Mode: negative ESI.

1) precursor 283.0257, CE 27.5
63.0229 (4), 65.0021 (3), 93.0334 (2), 107.0131 (3), 117.0338 (11), 135.0078 (1), 141.0340 (3), 151.0031 (2), 155.0498 (4), 159.0446 (4), 171.0451 (2), 182.0370 (4), 183.0449 (18, C12H7O2- loss of C3O4), 185.0243 (3), 199.0402 (2), 211.0400 (8, C13H7O3- loss of C2O3), 227.0353 (7, C13H7O4- loss of C2O2), 255.0303 (72), 256.0340 (5), 283.0255 (100, C15H7O6- precursor)
Interpretation: Likely formula C15H8O6 ([M-H]-, ion C15H7O6-).
Chance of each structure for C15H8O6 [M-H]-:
- Lupinalbin A, O=c1c2c(O)cc(O)cc2oc2oc3cc(O)ccc3c12 5%
- 1,3,7-trihydroxy-[1]benzofuro[3,2-b]chromen-11-one, O=c1c2oc3ccc(O)cc3c2oc2cc(O)cc(O)c12 4%
- O=c1c(O)c(-c2ccc(O)cc2)oc2c3c(cc(O)c12)O3 (in silico) 3%
- none of these 88%

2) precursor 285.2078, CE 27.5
59.0126 (2), 78.9578 (1), 97.0648 (1), 99.0807 (1), 109.0649 (1), 125.0966 (3, C8H13O- loss of C8H16O3), 127.1119 (1), 141.1278 (1, C9H17O- loss of C7H12O3), 155.1434 (1), 171.1022 (3, C9H15O3- loss of C7H14O), 221.1918 (1, C15H25O- loss of CH2O2 + H2O), 239.2016 (1, C15H27O2- loss of CH2O2), 249.1860 (1, C16H25O2- loss of 2 H2O), 265.1809 (2), 267.1969 (4, C16H27O3- loss of H2O), 283.1921 (1), 285.2078 (100, C16H29O4- precursor)
Interpretation: The ion is C16H29O4-.

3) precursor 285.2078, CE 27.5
59.0126 (1), 99.0805 (2), 129.0917 (2, C7H13O2- loss of C9H16O2), 155.1072 (15, C9H15O2- loss of C7H14O2), 156.1105 (1), 237.1859 (1), 249.1856 (1), 267.1970 (11, C16H27O3- loss of H2O), 283.1927 (1), 285.2077 (100, C16H29O4- precursor)
Interpretation: The ion is C16H29O4-.

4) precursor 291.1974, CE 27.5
59.0126 (1), 95.0497 (1), 97.0652 (1), 119.0495 (1), 121.0289 (1), 148.0891 (1), 149.0962 (1), 150.1046 (1), 151.1122 (1), 163.0397 (1), 163.1118 (1), 165.1280 (21, C11H17O- loss of C7H10O2), 166.1314 (1), 175.1119 (1), 176.1205 (1), 177.1278 (1), 247.2072 (11, C17H27O- loss of CO2), 248.2103 (1), 273.1866 (6, C18H25O2- loss of H2O), 291.1973 (100, C18H27O3- precursor)
Interpretation: Neutral formula C18H28O3 ([M-H]-); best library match FA 18:4+1O, SMILES CCC=CCC1C(=O)C=CC1CCCCCCCC(=O)O. Class: Lipids and lipid-like molecules > Fatty Acyls.

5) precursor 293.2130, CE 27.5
121.1015 (32), 171.1023 (59, C9H15O3- loss of C9H14), 172.1056 (4), 185.1177 (2), 231.2119 (4, C17H27- loss of CH2O3), 275.2024 (100, C18H27O2- loss of H2O), 276.2063 (7), 293.2133 (61, C18H29O3- precursor)
Interpretation: [M-H]- of FA 18:3;O, C18H30O3; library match, given at the level the spectrum supports. (fatty acid).

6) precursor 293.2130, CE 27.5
59.0127 (10), 69.0333 (1), 71.0127 (3), 89.0233 (1), 113.0602 (1), 121.1011 (1), 161.0457 (1), 209.1549 (1), 220.1473 (1), 221.1549 (2, C14H21O2- loss of C4H8O), 231.2120 (2, C17H27- loss of CH2O3), 236.1055 (2), 237.1865 (1), 249.1861 (1), 263.2021 (15, C17H27O2- loss of CH2O), 264.2064 (1), 265.2168 (1), 275.2023 (34, C18H27O2- loss of H2O), 276.2054 (3), 293.2130 (100, C18H29O3- precursor)
Interpretation: The ion is C18H29O3-. Likely class: Fatty Acyls.

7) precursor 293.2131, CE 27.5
59.0126 (1), 111.0806 (1), 121.1018 (1), 148.1406 (1), 167.1077 (1), 171.1023 (1), 179.1438 (1, C12H19O- loss of C6H10O2), 181.1234 (1), 195.1387 (12, C12H19O2- loss of C6H10O), 196.1456 (1), 205.1227 (1), 205.1600 (1), 211.1331 (1), 223.1339 (12, C13H19O3- loss of C5H10), 224.1380 (1), 228.1364 (1), 231.2129 (1), 256.1320 (4), 275.2023 (9, C18H27O2- loss of H2O), 276.2054 (1), 293.2131 (100, C18H29O3- precursor)
Interpretation: Lipid FA 18:3;O (C18H30O3, [M-H]-), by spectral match. Belongs to fatty acid.

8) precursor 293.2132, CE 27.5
57.0335 (3), 59.0127 (4), 71.0126 (1), 113.0964 (8), 121.1016 (9, C9H13- loss of C9H16O3), 125.0964 (2), 139.1122 (1, C9H15O- loss of C9H14O2), 167.1073 (1, C10H15O2- loss of C8H14O), 171.1024 (18, C9H15O3- loss of C9H14), 179.1080 (1, C11H15O2- loss of C7H14O), 183.1029 (1, C10H15O3- loss of C8H14), 185.1179 (5, C10H17O3- loss of C8H12), 195.1391 (1, C12H19O2- loss of C6H10O), 197.1181 (2, C11H17O3- loss of C7H12), 220.1469 (1), 221.1545 (2, C14H21O2- loss of C4H8O), 231.2122 (1, C17H27- loss of CH2O3), 235.1704 (2, C15H23O2- loss of C3H6O), 236.1060 (1), 275.2024 (24, C18H27O2- loss of H2O), 276.2059 (2), 293.2132 (100, C18H29O3- precursor)
Interpretation: The ion is C18H29O3-. Likely class: Fatty Acyls.

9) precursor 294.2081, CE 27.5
57.0334 (3), 59.0126 (9), 68.0494 (5), 84.0444 (2), 94.0287 (5), 110.0601 (3), 122.0605 (2), 153.1281 (7, C10H17O- loss of C7H11NO2), 169.1592 (5), 181.1595 (5, C12H21O- loss of C5H7NO2), 195.1752 (23, C13H23O- loss of C4H5NO2), 204.1753 (3), 222.1863 (100, C14H24NO- loss of C3H4O2), 223.1896 (7), 250.2179 (97, C16H28NO- loss of CO2), 251.2211 (5), 294.2080 (87, C17H28NO3- precursor)
Interpretation: Likely formula C17H29NO3 ([M-H]-, ion C17H28NO3-).

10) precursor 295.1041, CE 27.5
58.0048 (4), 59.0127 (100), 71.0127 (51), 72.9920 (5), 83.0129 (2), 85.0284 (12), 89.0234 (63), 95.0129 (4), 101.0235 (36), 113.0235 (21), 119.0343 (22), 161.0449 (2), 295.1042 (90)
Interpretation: Not annotated.

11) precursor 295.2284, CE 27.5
59.0128 (1), 141.1275 (1), 171.1022 (36, C9H15O3- loss of C9H16), 172.1054 (2), 183.1022 (1), 277.2177 (44, C18H29O2- loss of H2O), 278.2214 (4), 295.2285 (100, C18H31O3- precursor)
Interpretation: FA 18:2;O, C18H32O3, [M-H]- (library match). Only the carbons, unsaturation and extra oxygens of the chain are known. Class: fatty acid.

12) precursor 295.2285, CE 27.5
59.0125 (2), 125.0964 (3), 127.1122 (1), 171.1023 (46, C9H15O3- loss of C9H16), 172.1056 (1), 183.1024 (3), 277.2179 (58, C18H29O2- loss of H2O), 278.2198 (4), 295.2285 (100, C18H31O3- precursor)
Interpretation: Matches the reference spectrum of FA 18:2;O: C18H32O3, ion [M-H]-. Compound class: fatty acid.

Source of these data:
Species named by the depositors: Solidago canadensis
MS platform: Q Exactive
Title: Reference metabolome of Solidago canadensis, several tissues, redundant spectra removed
